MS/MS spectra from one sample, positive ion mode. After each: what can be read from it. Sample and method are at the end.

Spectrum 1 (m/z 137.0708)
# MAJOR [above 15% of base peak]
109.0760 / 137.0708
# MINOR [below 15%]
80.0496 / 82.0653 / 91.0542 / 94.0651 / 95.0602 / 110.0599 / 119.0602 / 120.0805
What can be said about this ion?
Assigned ions: 109.0760 C6H9N2+, 94.0651 C6H8N+. The ion is C7H9N2O+. (p = 1.00). Observed at 0.7 min.

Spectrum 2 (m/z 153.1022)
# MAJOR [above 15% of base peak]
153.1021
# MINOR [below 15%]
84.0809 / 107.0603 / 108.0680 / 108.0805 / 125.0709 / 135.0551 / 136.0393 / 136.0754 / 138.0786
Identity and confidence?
Assigned ions: 136.0754 C8H10NO+, 125.0709 C6H9N2O+, 107.0603 C6H7N2+, 84.0809 C5H10N+. Ion C8H13N2O+, likely [M+H]+ of C8H12N2O; structure open. (p = 0.94). Observed at 0.7 min.

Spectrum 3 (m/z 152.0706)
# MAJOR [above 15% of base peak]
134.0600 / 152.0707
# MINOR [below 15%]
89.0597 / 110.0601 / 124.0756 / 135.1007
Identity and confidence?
Assigned ions: 134.0600 C8H8NO+, 124.0756 C7H10NO+, 110.0601 C6H8NO+. The ion is C8H10NO2+. (p = 1.00). Observed at 0.8 min.
Possible structures for C8H11NO3 [M+H-H2O]+ (probability): 30% pyridoxine, Cc1ncc(CO)c(CO)c1O | 70% other

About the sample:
Source: Homo sapiens
Instrument: Q Exactive
Clinical group: no disease reported
Material: tooth powder
Method: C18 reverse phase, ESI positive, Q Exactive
Extract: methanol-water (1:1)
Title: phase2 1000 teeth
Accession: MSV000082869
